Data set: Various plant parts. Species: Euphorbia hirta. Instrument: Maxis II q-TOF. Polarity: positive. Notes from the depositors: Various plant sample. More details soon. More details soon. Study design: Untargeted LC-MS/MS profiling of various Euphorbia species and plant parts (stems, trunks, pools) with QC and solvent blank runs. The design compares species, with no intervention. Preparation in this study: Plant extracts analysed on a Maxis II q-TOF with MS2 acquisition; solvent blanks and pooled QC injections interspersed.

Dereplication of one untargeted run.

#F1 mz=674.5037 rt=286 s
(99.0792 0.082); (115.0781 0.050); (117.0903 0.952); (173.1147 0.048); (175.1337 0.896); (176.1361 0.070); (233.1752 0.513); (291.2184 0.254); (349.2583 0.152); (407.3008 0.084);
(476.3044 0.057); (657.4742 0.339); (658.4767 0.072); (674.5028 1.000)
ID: Assigned ions: 657.4742 C33H69O12+, 349.2583 C18H37O6+, 117.0903 C6H13O2+. The ion is C33H72NO12+. Likely class: Organooxygen compounds. (p = 0.98)

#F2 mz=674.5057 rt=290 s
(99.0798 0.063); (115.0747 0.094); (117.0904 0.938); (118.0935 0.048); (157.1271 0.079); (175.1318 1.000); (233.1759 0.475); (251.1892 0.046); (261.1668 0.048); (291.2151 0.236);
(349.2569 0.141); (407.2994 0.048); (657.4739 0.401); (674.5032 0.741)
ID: Peaks explained: 175.1318 C9H19O3+, 117.0904 C6H13O2+. The ion is C33H72NO12+. Likely class: Organooxygen compounds. (p = 0.98)

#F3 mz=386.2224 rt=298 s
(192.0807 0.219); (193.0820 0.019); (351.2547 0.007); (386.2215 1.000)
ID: Ion C25H28N3O+, likely [M+H]+ of C25H27N3O; structure open. Likely class: Benzene and substituted derivatives. (p = 0.91).
Candidates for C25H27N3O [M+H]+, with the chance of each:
  CCCCC1=NC2(CCCC2)C(=O)N1Cc1ccc(-c2ccccc2C#N)cc1 45%
  CCCCc1nc(C(C)C)cc(=O)n1Cc1ccc(-c2ccccc2C#N)cc1 4%
  CCCCc1nc(C)c(CC)c(=O)n1Cc1ccc(-c2ccccc2C#N)cc1 4%
  not listed 47%

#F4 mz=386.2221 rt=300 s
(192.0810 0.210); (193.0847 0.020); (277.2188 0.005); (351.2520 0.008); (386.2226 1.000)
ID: Ion C25H28N3O+, likely [M+H]+ of C25H27N3O; structure open. Likely class: Benzene and substituted derivatives. (p = 0.91).
Candidates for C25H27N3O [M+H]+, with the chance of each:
  CCCCC1=NC2(CCCC2)C(=O)N1Cc1ccc(-c2ccccc2C#N)cc1 45%
  CCCCc1nc(C(C)C)cc(=O)n1Cc1ccc(-c2ccccc2C#N)cc1 4%
  CCCCc1nc(C)c(CC)c(=O)n1Cc1ccc(-c2ccccc2C#N)cc1 4%
  not listed 47%

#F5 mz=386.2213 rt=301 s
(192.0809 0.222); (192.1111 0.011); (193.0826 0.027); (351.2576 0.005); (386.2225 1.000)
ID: Ion C25H28N3O+, likely [M+H]+ of C25H27N3O; structure open. Likely class: Benzene and substituted derivatives. (p = 0.91).
Candidates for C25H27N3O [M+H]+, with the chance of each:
  CCCCC1=NC2(CCCC2)C(=O)N1Cc1ccc(-c2ccccc2C#N)cc1 45%
  CCCCc1nc(C(C)C)cc(=O)n1Cc1ccc(-c2ccccc2C#N)cc1 4%
  CCCCc1nc(C)c(CC)c(=O)n1Cc1ccc(-c2ccccc2C#N)cc1 4%
  not listed 47%

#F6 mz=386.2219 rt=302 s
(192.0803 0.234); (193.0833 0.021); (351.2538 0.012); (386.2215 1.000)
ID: Ion C25H28N3O+, likely [M+H]+ of C25H27N3O; structure open. Likely class: Benzene and substituted derivatives. (p = 0.91).
Candidates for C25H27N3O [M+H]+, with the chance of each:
  CCCCC1=NC2(CCCC2)C(=O)N1Cc1ccc(-c2ccccc2C#N)cc1 45%
  CCCCc1nc(C(C)C)cc(=O)n1Cc1ccc(-c2ccccc2C#N)cc1 4%
  CCCCc1nc(C)c(CC)c(=O)n1Cc1ccc(-c2ccccc2C#N)cc1 4%
  not listed 47%

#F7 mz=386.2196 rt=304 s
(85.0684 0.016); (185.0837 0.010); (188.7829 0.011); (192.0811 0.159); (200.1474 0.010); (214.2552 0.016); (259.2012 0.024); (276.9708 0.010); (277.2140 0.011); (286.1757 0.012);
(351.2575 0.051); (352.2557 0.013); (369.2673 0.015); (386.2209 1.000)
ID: Not annotated.

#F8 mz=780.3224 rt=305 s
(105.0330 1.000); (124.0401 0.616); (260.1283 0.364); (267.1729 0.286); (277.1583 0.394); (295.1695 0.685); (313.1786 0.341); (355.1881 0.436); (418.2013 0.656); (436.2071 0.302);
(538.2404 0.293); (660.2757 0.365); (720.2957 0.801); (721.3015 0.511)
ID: Peaks explained: 418.2013 C26H28NO4+, 295.1695 C20H23O2+, 105.0330 C7H5O+. Ion C41H50NO14+, likely [M+H]+ of C41H49NO14; structure open. (p = 0.93)

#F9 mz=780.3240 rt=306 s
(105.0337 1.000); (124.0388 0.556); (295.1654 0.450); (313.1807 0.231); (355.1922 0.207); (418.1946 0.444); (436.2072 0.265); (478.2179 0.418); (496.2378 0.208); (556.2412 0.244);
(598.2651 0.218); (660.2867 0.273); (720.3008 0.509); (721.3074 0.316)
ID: Fragment formulas: 720.3008 C39H46NO12+, 598.2651 C32H40NO10+, 496.2378 C21H38NO12+, 124.0388 C6H6NO2+, 105.0337 C7H5O+. Ion C41H50NO14+, likely [M+H]+ of C41H49NO14; structure open. (p = 0.92)

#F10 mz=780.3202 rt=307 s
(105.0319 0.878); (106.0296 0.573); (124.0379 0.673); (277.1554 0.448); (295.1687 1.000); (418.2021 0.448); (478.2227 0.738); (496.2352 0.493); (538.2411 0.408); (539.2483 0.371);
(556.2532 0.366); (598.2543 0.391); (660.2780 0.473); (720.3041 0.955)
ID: Ion C41H50NO14+, likely [M+H]+ of C41H49NO14; structure open. (p = 0.95)

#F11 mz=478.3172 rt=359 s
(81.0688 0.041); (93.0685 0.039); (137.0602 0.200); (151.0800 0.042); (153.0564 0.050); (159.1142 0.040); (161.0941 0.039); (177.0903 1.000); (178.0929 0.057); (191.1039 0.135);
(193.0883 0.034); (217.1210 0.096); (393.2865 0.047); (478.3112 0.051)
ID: No confident match or formula.

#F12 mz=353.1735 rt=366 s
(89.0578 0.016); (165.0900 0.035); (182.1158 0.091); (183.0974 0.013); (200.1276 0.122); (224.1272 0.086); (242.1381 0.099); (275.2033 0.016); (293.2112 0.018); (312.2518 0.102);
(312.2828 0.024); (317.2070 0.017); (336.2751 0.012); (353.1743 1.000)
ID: No annotation.

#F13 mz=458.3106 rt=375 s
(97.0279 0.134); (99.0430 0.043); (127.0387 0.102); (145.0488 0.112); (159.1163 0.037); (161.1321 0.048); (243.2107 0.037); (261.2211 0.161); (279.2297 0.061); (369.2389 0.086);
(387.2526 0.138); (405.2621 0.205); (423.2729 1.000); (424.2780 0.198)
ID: Main product ions: 423.2729 C24H39O6+, 405.2621 C24H37O5+. Ion C24H44NO7+, likely [M+NH4]+ of C24H40O7; structure open. (p = 0.98)

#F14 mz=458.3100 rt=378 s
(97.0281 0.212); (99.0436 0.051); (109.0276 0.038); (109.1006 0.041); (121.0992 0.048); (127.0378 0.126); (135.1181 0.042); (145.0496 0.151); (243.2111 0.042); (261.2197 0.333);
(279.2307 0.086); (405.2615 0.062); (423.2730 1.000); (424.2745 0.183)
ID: Main product ions: 423.2730 C24H39O6+, 279.2307 C18H31O2+, 261.2197 C18H29O+, 145.0496 C6H9O4+, 127.0378 C6H7O3+, 97.0281 C5H5O2+. Ion C24H44NO7+, likely [M+NH4]+ of C24H40O7; structure open. (p = 0.99)

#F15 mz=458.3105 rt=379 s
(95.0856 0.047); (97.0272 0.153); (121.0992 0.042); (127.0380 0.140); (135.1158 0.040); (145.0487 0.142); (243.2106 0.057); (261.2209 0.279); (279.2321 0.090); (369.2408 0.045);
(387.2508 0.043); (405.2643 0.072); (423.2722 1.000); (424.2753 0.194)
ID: Fragments: 423.2722 C24H39O6+, 405.2643 C24H37O5+, 279.2321 C18H31O2+, 261.2209 C18H29O+, 145.0487 C6H9O4+, 127.0380 C6H7O3+. Ion C24H44NO7+, likely [M+NH4]+ of C24H40O7; structure open. (p = 0.99)

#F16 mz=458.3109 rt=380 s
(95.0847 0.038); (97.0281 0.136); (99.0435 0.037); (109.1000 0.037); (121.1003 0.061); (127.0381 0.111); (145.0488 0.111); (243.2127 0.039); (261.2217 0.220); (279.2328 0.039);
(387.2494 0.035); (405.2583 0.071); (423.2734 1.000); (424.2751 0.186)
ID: Ion C24H44NO7+, likely [M+NH4]+ of C24H40O7; structure open. (p = 0.99)

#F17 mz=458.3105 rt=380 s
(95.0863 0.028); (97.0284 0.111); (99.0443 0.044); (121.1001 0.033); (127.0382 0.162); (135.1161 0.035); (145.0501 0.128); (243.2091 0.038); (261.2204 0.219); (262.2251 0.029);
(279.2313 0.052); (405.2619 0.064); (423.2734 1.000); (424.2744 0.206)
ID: Main product ions: 423.2734 C24H39O6+, 405.2619 C24H37O5+, 261.2204 C18H29O+, 145.0501 C6H9O4+, 127.0382 C6H7O3+, 97.0284 C5H5O2+. Ion C24H44NO7+, likely [M+NH4]+ of C24H40O7; structure open. (p = 0.99)

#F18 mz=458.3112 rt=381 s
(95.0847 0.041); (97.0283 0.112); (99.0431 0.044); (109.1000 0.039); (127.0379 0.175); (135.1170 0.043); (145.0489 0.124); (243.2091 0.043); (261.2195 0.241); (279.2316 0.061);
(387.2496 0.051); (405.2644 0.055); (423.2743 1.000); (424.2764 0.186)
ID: Peaks explained: 423.2743 C24H39O6+, 127.0379 C6H7O3+. Ion C24H44NO7+, likely [M+NH4]+ of C24H40O7; structure open. (p = 0.99)

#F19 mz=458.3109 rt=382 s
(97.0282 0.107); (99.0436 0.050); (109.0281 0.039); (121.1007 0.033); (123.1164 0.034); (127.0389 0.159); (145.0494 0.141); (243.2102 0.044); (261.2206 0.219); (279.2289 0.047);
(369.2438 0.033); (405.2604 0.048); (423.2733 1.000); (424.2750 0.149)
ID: Fragment formulas: 423.2733 C24H39O6+, 261.2206 C18H29O+, 145.0494 C6H9O4+, 127.0389 C6H7O3+. Ion C24H44NO7+, likely [M+NH4]+ of C24H40O7; structure open. (p = 0.99)

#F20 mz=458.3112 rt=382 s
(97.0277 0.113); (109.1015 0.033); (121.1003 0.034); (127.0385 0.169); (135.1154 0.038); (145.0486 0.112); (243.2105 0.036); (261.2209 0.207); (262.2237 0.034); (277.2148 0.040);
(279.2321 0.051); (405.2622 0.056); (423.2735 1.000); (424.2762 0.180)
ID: Ion C24H44NO7+, likely [M+NH4]+ of C24H40O7; structure open. (p = 0.99)

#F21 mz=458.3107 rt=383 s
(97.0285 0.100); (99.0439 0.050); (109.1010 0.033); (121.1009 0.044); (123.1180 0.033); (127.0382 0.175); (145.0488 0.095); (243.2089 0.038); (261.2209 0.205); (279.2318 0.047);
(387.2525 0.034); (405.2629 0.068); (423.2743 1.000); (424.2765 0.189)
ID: Fragment formulas: 423.2743 C24H39O6+, 261.2209 C18H29O+. Ion C24H44NO7+, likely [M+NH4]+ of C24H40O7; structure open. (p = 0.99)

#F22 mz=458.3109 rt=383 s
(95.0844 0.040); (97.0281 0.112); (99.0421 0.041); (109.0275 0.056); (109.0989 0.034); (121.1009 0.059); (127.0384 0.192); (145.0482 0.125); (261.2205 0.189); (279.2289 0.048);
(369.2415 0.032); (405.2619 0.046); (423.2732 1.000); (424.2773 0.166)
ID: Main product ions: 423.2732 C24H39O6+, 261.2205 C18H29O+, 127.0384 C6H7O3+. Ion C24H44NO7+, likely [M+NH4]+ of C24H40O7; structure open. (p = 0.99)

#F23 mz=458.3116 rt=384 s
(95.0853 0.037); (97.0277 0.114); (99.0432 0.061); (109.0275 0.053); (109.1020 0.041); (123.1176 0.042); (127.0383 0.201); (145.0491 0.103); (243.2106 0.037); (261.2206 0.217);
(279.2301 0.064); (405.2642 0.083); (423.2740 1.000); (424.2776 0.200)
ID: Assigned ions: 423.2740 C24H39O6+, 405.2642 C24H37O5+, 261.2206 C18H29O+, 145.0491 C6H9O4+, 127.0383 C6H7O3+, 97.0277 C5H5O2+. Ion C24H44NO7+, likely [M+NH4]+ of C24H40O7; structure open. (p = 0.99)

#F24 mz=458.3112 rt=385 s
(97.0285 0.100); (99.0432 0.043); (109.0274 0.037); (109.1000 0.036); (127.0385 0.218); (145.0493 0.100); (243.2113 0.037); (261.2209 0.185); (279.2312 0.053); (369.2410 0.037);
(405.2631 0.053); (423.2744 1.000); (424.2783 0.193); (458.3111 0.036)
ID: Peaks explained: 423.2744 C24H39O6+, 261.2209 C18H29O+, 127.0385 C6H7O3+. Ion C24H44NO7+, likely [M+NH4]+ of C24H40O7; structure open. (p = 0.99)

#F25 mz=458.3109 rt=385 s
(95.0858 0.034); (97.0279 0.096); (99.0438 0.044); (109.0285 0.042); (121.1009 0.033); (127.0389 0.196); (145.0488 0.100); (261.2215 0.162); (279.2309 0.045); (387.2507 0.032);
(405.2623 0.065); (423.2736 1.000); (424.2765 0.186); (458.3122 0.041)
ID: Fragments: 423.2736 C24H39O6+, 261.2215 C18H29O+, 127.0389 C6H7O3+. Ion C24H44NO7+, likely [M+NH4]+ of C24H40O7; structure open. (p = 0.99)

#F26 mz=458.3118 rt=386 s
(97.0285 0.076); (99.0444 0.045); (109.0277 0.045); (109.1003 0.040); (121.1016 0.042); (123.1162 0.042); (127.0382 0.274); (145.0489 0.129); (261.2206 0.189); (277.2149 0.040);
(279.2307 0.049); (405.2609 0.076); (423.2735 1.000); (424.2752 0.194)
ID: Peaks explained: 423.2735 C24H39O6+, 127.0382 C6H7O3+. Ion C24H44NO7+, likely [M+NH4]+ of C24H40O7; structure open. (p = 0.99)

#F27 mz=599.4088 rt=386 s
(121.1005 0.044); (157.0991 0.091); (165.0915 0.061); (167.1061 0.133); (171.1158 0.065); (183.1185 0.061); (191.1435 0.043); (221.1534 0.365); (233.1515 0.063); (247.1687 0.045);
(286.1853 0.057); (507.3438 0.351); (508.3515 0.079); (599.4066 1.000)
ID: Fragment formulas: 507.3438 C33H47O4+, 247.1687 C16H23O2+, 221.1534 C14H21O2+, 171.1158 C13H15+, 167.1061 C10H15O2+, 165.0915 C10H13O2+. The ion is C40H55O4+. Likely class: Prenol lipids. (p = 0.95)

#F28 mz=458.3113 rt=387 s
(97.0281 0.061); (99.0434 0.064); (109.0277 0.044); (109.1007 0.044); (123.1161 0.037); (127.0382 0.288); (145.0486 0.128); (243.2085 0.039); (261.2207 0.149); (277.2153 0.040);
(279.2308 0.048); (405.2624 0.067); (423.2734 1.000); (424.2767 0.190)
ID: Peaks explained: 423.2734 C24H39O6+, 127.0382 C6H7O3+. Ion C24H44NO7+, likely [M+NH4]+ of C24H40O7; structure open. (p = 0.99)

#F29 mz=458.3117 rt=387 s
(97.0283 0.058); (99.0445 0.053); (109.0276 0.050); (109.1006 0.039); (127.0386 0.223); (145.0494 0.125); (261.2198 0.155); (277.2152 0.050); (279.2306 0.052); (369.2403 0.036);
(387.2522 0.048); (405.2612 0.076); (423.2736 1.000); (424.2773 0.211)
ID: Ion C24H44NO7+, likely [M+NH4]+ of C24H40O7; structure open. (p = 0.99)

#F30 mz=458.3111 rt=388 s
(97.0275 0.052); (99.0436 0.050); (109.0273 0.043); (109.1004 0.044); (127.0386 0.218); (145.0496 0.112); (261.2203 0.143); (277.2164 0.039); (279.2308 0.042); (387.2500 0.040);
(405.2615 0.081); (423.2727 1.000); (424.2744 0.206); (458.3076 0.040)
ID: Fragments: 423.2727 C24H39O6+, 261.2203 C18H29O+, 145.0496 C6H9O4+, 127.0386 C6H7O3+. Ion C24H44NO7+, likely [M+NH4]+ of C24H40O7; structure open. (p = 0.99)
